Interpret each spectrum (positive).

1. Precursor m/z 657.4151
109.101 100 C8H13+
149.096 47 C10H13O+
147.080 16 C10H11O+
215.143 13 C15H19O+
119.085 11 C9H11+
145.102 11 C11H13+
197.132 10 C15H17+
121.101 10
225.127 9 C16H17O+
137.096 8 C9H13O+
155.107 8 C9H15O2+
293.190 8 C21H25O+
157.101 7 C12H13+
107.086 7 C8H11+
What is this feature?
Composition C42H57O6+; not identified further. Confidence 0.99. RT 7.0 min.
Structure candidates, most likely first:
  CC(=O)OC1CC(C)(C)C(=C=CC(=CC=CC(C)=CC=CC=C(C)C=CC=C(C)C(=O)CC23OC2(C)CC(O)CC3(C)C)CO)C(C)(O)C1 as [M+H-H2O]+ (23%)
  CC(=O)OC1CC(C)(C)C(=C=CC(C)=CC=CC(C)=CC=CC=C(C)C=CC=C(C#CC23OC2(C)CC(O)CC3(C)C)CO)C(C)(O)C1 as [M+H]+ (4%)
  none of these (73%)

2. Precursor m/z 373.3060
115.087 100 C5H11N2O+
70.065 26 C4H8N+
355.296 11 C20H39N2O3+ (loss of H2O)
116.071 9 C5H10NO2+
337.284 7
373.305 4 C20H41N2O4+ precursor
133.098 4
109.101 4
Identity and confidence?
C20H41N2O4+; most likely C20H40N2O4 as [M+H]+. No structure assigned. Confidence 0.98. RT 5.2 min.

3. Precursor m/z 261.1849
261.185 100 C17H25O2+ precursor
119.086 27 C9H11+ (loss of C8H14O2)
133.101 25 C10H13+ (loss of C7H12O2)
105.070 22 C8H9+ (loss of C9H16O2)
145.101 20 C11H13+ (loss of C6H12O2)
91.054 20 C7H7+ (loss of C10H18O2)
95.085 20 C7H11+ (loss of C10H14O2)
159.117 19 C12H15+ (loss of C5H10O2)
81.070 19 C6H9+ (loss of C11H16O2)
121.101 18
107.085 18 C8H11+ (loss of C9H14O2)
201.164 18 C15H21+ (loss of C2H4O2)
131.086 18 C10H11+ (loss of C7H14O2)
149.096 17 C10H13O+ (loss of C7H12O)
Best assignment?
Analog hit: FA 20:4;O | [M+H-H2O]+ | delta -42.0470 | -C3H6. (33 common, 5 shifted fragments) Ion formula C17H25O2+. The scaffold is a hypothesis. RT 5.4 min.

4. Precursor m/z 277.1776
277.178 100 C15H26NaO3+ precursor
93.070 20 C7H9+ (loss of C8H17NaO3)
81.070 15 C6H9+ (loss of C9H17NaO3)
121.101 13
107.086 13 C8H11+ (loss of C7H15NaO3)
95.086 12 C7H11+ (loss of C8H15NaO3)
135.117 11 C10H15+ (loss of C5H11NaO3)
67.055 10 C5H7+
119.086 10 C9H11+ (loss of C6H15NaO3)
79.054 10 C6H7+ (loss of C9H19NaO3)
133.101 7 C10H13+ (loss of C5H13NaO3)
149.133 7 C11H17+ (loss of C4H9NaO3)
105.070 7 C8H9+ (loss of C7H17NaO3)
109.101 7 C8H13+ (loss of C7H13NaO3)
Annotation?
Composition C15H26NaO3+; not identified further. This ion alone may not settle the call. Confidence 0.97. RT 5.7 min.

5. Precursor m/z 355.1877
355.188 100 C20H28NaO4+ precursor
95.085 11 C7H11+
81.070 10 C6H9+
133.102 8 C10H13+
107.086 7 C8H11+
297.144 6
109.101 5 C8H13+
69.070 5 C5H9+
67.055 5 C5H7+
295.167 5 C18H24NaO2+ (loss of C2H4O2)
121.101 5
242.211 5
145.101 4 C11H13+
79.054 4 C6H7+
Annotation?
C20H28NaO4+; most likely C20H28O4 as [M+Na]+. No structure assigned. Confidence 0.96. RT 5.6 min.

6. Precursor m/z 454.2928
58.066 100 C3H8N+
299.258 45 C18H35O3+ (loss of C3H10NO4P)
282.279 11 C18H36NO+ (loss of C3H9O6P)
300.262 6
76.076 6 C3H10NO+
57.070 4
81.070 4
155.010 3
71.086 3
313.273 3
95.085 3
Which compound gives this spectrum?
C21H45NO7P+; most likely C21H44NO7P as [M+H]+. No structure assigned. Likely class: Glycerophospholipids. Confidence 0.97. RT 5.9 min.
Structure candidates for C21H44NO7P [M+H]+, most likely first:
  CCC(C)CCCCCCCCCCC(=O)OCC(O)COP(=O)(O)OCCNC (14%)
  CCCCCCCCCCCCCCC(=O)OCC(O)COP(=O)(O)OCCNC (in silico) (12%)
  none of these (74%)

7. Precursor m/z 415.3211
415.322 100 C27H43O3+ precursor
119.086 89 C9H11+
109.101 35 C8H13+
81.070 33 C6H9+
95.085 32 C7H11+
285.185 28 C19H25O2+ (loss of C8H18O)
133.101 26 C10H13+
397.309 23
107.086 21 C8H11+
135.117 19 C10H15+
287.202 18
69.070 18 C5H9+
175.112 17 C12H15O+
191.107 16 C12H15O2+
Annotation?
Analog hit: 7-Oxocholesterol | CC(C)CCCC(C)C1CCC2C3C(=O)C=C4CC(O)CCC4(C)C3CCC12C | [M+H]+ | delta +13.9793 | +O -H2. (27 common, 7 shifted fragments) So [M+H]+ of C27H42O3. Treat the relationship as a lead only. RT 6.7 min.

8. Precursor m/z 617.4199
109.101 100 C8H13+
167.107 13 C10H15O2+
67.055 11 C5H7+
147.080 11 C10H11O+
107.086 10 C8H11+
121.101 10
233.153 9 C15H21O2+
157.101 8 C12H13+
93.070 7 C7H9+
171.117 7 C13H15+
95.085 6 C7H11+
81.070 6 C6H9+
119.086 6 C9H11+
145.101 6 C11H13+
What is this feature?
C40H57O5+; most likely C40H56O5 as [M+H]+. No structure assigned. Confidence 0.92. RT 7.0 min.
Structure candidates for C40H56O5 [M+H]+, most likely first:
  Fucoxanthinol, CC(C=C=C1C(C)(C)CC(O)CC1(C)O)=CC=CC(C)=CC=CC=C(C)C=CC=C(C)C(=O)CC12OC1(C)CC(O)CC2(C)C (44%)
  Allenicmytiloxanthin, CC(C=C=C1C(C)(C)CC(O)CC1(C)O)=CC=CC(C)=CC=CC=C(C)C=CC=C(C)C(O)=CC(=O)C1(C)CC(O)CC1(C)C (5%)
  CC(C=CC=C(C)C=CC12OC1(C)CC(O)CC2(C)C)=CC=CC=C(C)C=CC=C(C=C=C1C(C)(C)CC(O)CC1(C)O)CO (5%)
  none of these (46%)

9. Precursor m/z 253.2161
95.085 100 C7H11+ (loss of C9H18O2)
69.070 98 C5H9+ (loss of C11H20O2)
81.070 97 C6H9+ (loss of C10H20O2)
109.101 81 C8H13+ (loss of C8H16O2)
133.101 66 C10H13+ (loss of C6H16O2)
57.070 66 C4H9+ (loss of C12H20O2)
67.055 58 C5H7+ (loss of C11H22O2)
97.101 56 C7H13+ (loss of C9H16O2)
83.086 54 C6H11+ (loss of C10H18O2)
55.055 38 C4H7+ (loss of C12H22O2)
253.217 37 C16H29O2+ precursor
107.085 33 C8H11+ (loss of C8H18O2)
217.194 33 C16H25+ (loss of 2 H2O)
121.101 32
Annotation?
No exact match. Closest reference: 16-hydroxypalmitic acid, O=C(O)CCCCCCCCCCCCCCCO ([M+H-H2O]+ 255.2319), shifted by -2.0157 (-H2). (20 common, 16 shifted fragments) Ion formula C16H29O2+. The formula is firmer than the structure. RT 5.1 min.

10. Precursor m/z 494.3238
58.066 100 C3H8N+
339.289 47 C21H39O3+ (loss of C3H10NO4P)
340.293 46
155.010 24 C3H8O5P+
95.085 12 C7H11+
98.984 12 H4O4P+
81.070 11 C6H9+
83.086 9 C6H11+
55.055 9 C4H7+
69.070 8 C5H9+
76.076 8 C3H10NO+
97.101 7 C7H13+
322.310 6 C21H40NO+ (loss of C3H9O6P)
109.101 6 C8H13+
Identity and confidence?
C24H49NO7P+; most likely C24H48NO7P as [M+H]+. No structure assigned. Confidence 0.93. RT 6.5 min.
Structure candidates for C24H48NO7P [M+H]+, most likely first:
  CCCCCCCCC=CCCCCCCCC(=O)OCC(O)COP(=O)(O)OCCNC (in silico) (21%)
  none of these (79%)

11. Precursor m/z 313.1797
313.180 100 C20H25O3+ precursor
109.065 22 C7H9O+
81.070 17 C6H9+
135.080 17 C9H11O+ (loss of C11H14O2)
199.112 14 C14H15O+ (loss of C6H10O2)
95.086 12 C7H11+
105.070 12 C8H9+
93.070 12 C7H9+
147.081 12 C10H11O+ (loss of C10H14O2)
119.086 11 C9H11+ (loss of C11H14O3)
95.049 11 C6H7O+
91.054 11 C7H7+
173.096 10 C12H13O+ (loss of C8H12O2)
117.070 10 C9H9+ (loss of C11H16O3)
Annotation?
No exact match. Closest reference: norethindrone, C#CC1(O)CCC2C3CC=C4CC(=O)CCC4C3CCC21C ([M+H]+ 299.2006), shifted by +13.9793 (+O -H2). (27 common, 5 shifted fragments) Ion C20H25O3+, neutral C20H24O3. The formula is firmer than the structure. RT 5.1 min.

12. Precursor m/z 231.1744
231.174 100 C16H23O+ precursor
161.096 29 C11H13O+ (loss of C5H10)
213.164 24 C16H21+ (loss of H2O)
133.101 24 C10H13+ (loss of C6H10O)
171.117 17 C13H15+ (loss of C3H8O)
175.112 17 C12H15O+ (loss of C4H8)
157.101 16 C12H13+ (loss of C4H10O)
147.117 15 C11H15+ (loss of C5H8O)
119.086 12 C9H11+ (loss of C7H12O)
145.101 10 C11H13+ (loss of C5H10O)
121.101 10
81.070 9 C6H9+ (loss of C10H14O)
105.070 9 C8H9+ (loss of C8H14O)
93.070 9 C7H9+ (loss of C9H14O)
Best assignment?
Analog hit: 2-Methyl-6-methylidene-9-propan-2-yl-11-oxatricyclo[6.2.1.01,5]undecan-8-ol | C=C1CC2(O)OC3(CC2C(C)C)C(C)CCC13 | [M+H-H2O]+ | delta +12.0000 | +C. 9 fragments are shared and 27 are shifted. That gives C16H23O+. The formula is firmer than the structure. RT 5.9 min.

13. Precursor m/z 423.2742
71.049 100 C4H7O+
155.107 59 C9H15O2+
99.044 48 C5H7O2+
95.086 41 C7H11+
81.070 37 C6H9+
125.096 36 C8H13O+
109.101 30 C8H13+
141.127 29 C9H17O+
423.271 29 C24H39O6+ precursor
121.101 26
251.201 24 C16H27O2+ (loss of C8H12O4)
223.206 22 C15H27O+
135.116 20 C10H15+
93.070 20 C7H9+
Annotation?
Composition C24H39O6+; not identified further. This ion alone may not settle the call. Confidence 0.90. RT 6.4 min.

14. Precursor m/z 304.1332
130.065 100 C9H8N+ (loss of C11H10O2)
187.075 91 C12H11O2+ (loss of C8H7N)
143.086 25 C11H11+ (loss of C9H7NO2)
258.127 25 C19H16N+ (loss of CH2O2)
304.132 20 C20H18NO2+ precursor
286.122 17 C20H16NO+ (loss of H2O)
157.065 17 C11H9O+ (loss of C9H9NO)
141.070 14 C11H9+ (loss of C9H9NO2)
129.070 11 C10H9+ (loss of C10H9NO2)
169.065 11 C12H9O+ (loss of C8H9NO)
128.062 11 C10H8+•
159.080 10 C11H11O+ (loss of C9H7NO)
260.144 5 C19H18N+ (loss of CO2)
131.085 4 C10H11+ (loss of C10H7NO2)
What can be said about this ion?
Composition C20H18NO2+; not identified further. Confidence 0.99. RT 5.7 min.

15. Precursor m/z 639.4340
100.112 100 C6H14N+
86.097 23 C5H12N+
299.233 21 C16H31N2O3+
327.228 20 C17H31N2O4+
228.159 12 C12H22NO3+
72.081 11 C4H10N+
285.216 10
611.441 9
146.117 6 C7H16NO2+
154.122 5 C9H16NO+
458.321 4
172.133 4
What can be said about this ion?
C33H59N4O8+; most likely C33H58N4O8 as [M+H]+. No structure assigned. Confidence 0.99. RT 7.5 min.
Structure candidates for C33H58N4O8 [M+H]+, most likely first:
  Sporidesmolide-I, CC(C)CC1N=C(O)C(C(C)C)N=C(O)C(C(C)C)OC(=O)C(CC(C)C)N(C)C(=O)C(C(C)C)N=C(O)C(C(C)C)OC1=O (30%)
  CC(C)CC1NC(=O)C(C(C)C)NC(=O)CC(C)COC(=O)C(CC(C)C)N(C)C(=O)C(C(C)C)NC(=O)C(C(C)C)OC1=O (15%)
  none of these (55%)

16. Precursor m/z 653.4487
100.112 100 C6H14N+
86.096 23 C5H12N+
299.232 13 C16H31N2O3+
228.160 11 C12H22NO3+
327.228 8 C17H31N2O4+
313.248 7 C17H33N2O3+
341.244 7 C18H33N2O4+
146.118 5 C7H16NO2+
72.081 5 C4H10N+
625.451 5
285.217 4
Annotation?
C34H61N4O8+; most likely C34H60N4O8 as [M+H]+. No structure assigned. Confidence 0.99. RT 7.7 min.
Structure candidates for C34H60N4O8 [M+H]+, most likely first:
  CC(C)CC1NC(=O)C(C(C)C)NC(=O)C(C(C)C)OC(=O)C(CC(C)C)N(C)C(=O)C(C(C)C)NC(=O)C(CC(C)C)OC1=O (10%)
  Sporidesmolide II, CCC(C)C1N=C(O)C(C(C)C)OC(=O)C(CC(C)C)N(C)C(=O)C(C(C)C)N=C(O)C(C(C)C)OC(=O)C(CC(C)C)N=C1O (8%)
  none of these (82%)

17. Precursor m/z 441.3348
219.174 100 C15H23O+
109.101 30 C8H13+
95.086 26 C7H11+
177.163 24 C13H21+
135.117 19 C10H15+
81.070 18 C6H9+
121.101 15
123.117 15 C9H15+
83.086 15 C6H11+
93.070 14 C7H9+
119.085 13 C9H11+
161.132 13 C12H17+
133.101 12 C10H13+
191.178 12
What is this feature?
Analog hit: Beta-Boswellic acid | CC1CCC2(C)CCC3(C)C(=CCC4C5(C)CCC(O)C(C)(C(=O)O)C5CCC43C)C2C1C | [M+H-H2O]+ | delta +1.9793 | +O -CH2. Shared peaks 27, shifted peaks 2. That gives C29H45O3+. The scaffold is a hypothesis. RT 8.2 min.

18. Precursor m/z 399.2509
399.249 100 C23H36NaO4+ precursor
109.101 11 C8H13+
95.085 8 C7H11+
83.086 6 C6H11+
121.101 5
93.070 5 C7H9+
69.070 5 C5H9+
381.318 5
147.117 4 C11H15+
123.117 4 C9H15+
105.070 4 C8H9+
119.085 4 C9H11+
135.117 4 C10H15+
344.899 3
Annotation?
Composition C23H36NaO4+; not identified further. This ion alone may not settle the call. Confidence 0.95. RT 7.0 min.

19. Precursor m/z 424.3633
89.060 100
133.086 44
70.065 23
85.101 23 C6H13+
57.070 21 C4H9+
71.086 19 C5H11+
239.148 17 C10H23O6+ (loss of C12H27N)
407.338 16 C22H47O6+ (loss of NH3)
177.112 15
81.070 8 C6H9+
292.298 6
257.245 6
93.069 5 C7H9+
163.124 5
What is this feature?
Composition C22H50NO6+; not identified further. Confidence 1.00. RT 7.2 min.

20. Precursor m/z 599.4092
109.101 100 C8H13+
155.107 60 C9H15O2+
147.080 41 C10H11O+
119.086 39 C9H11+
113.096 38 C7H13O+
93.070 30 C7H9+
97.065 30 C6H9O+
95.086 29 C7H11+
135.081 24 C9H11O+
157.101 22 C12H13+
145.101 22 C11H13+
133.101 21 C10H13+
107.086 20 C8H11+
105.070 18 C8H9+
Best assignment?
Composition C40H55O4+; not identified further. Confidence 0.92. RT 8.2 min.

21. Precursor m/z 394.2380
200.071 100 C12H10NO2+ (loss of C13H22O)
93.070 72 C7H9+
228.102 66 C14H14NO2+ (loss of C11H18O)
149.133 60 C11H17+
107.086 48 C8H11+
376.227 34 C25H30NO2+ (loss of H2O)
394.237 34 C25H32NO3+ precursor
284.128 30 C17H18NO3+ (loss of C8H14)
121.101 29
79.054 17 C6H7+
214.086 15 C13H12NO2+ (loss of C12H20O)
91.054 10 C7H7+
226.086 8 C14H12NO2+ (loss of C11H20O)
266.116 8
Which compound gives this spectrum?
Composition C25H32NO3+; not identified further. Confidence 1.00. RT 7.3 min.

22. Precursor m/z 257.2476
95.086 100 C7H11+ (loss of C9H22O2)
81.070 78 C6H9+ (loss of C10H24O2)
83.086 66 C6H11+ (loss of C10H22O2)
109.101 65 C8H13+ (loss of C8H20O2)
69.070 58 C5H9+ (loss of C11H24O2)
97.101 49 C7H13+ (loss of C9H20O2)
67.055 43 C5H7+ (loss of C11H26O2)
55.055 30 C4H7+
123.117 26 C9H15+ (loss of C7H18O2)
57.070 24 C4H9+
111.117 11 C8H15+ (loss of C8H18O2)
137.132 11 C10H17+ (loss of C6H16O2)
71.049 10 C4H7O+ (loss of C12H26O)
71.086 7 C5H11+ (loss of C11H22O2)
Annotation?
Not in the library, but it fragments like FA 16:1 offset by +2.0157 = +H2. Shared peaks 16, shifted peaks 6. That gives C16H32O2 ([M+H]+). Reads as two more hydrogens (a reduced form). The scaffold is a hypothesis. RT 6.0 min.

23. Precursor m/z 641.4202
119.086 100 C9H11+
133.101 79 C10H13+
121.101 72
105.070 68 C8H9+
107.086 64 C8H11+
157.101 64 C12H13+
161.096 63 C11H13O+
109.101 51 C8H13+
93.070 51 C7H9+
145.101 48 C11H13+
171.117 47 C13H15+
143.086 46 C11H11+
169.101 43 C13H13+
113.060 42 C6H9O2+
What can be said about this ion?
Composition C42H57O5+; not identified further. Confidence 0.96. RT 7.3 min.

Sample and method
Source given for the study: environmental samples
Mass spectrometer: Q Exactive
Sample: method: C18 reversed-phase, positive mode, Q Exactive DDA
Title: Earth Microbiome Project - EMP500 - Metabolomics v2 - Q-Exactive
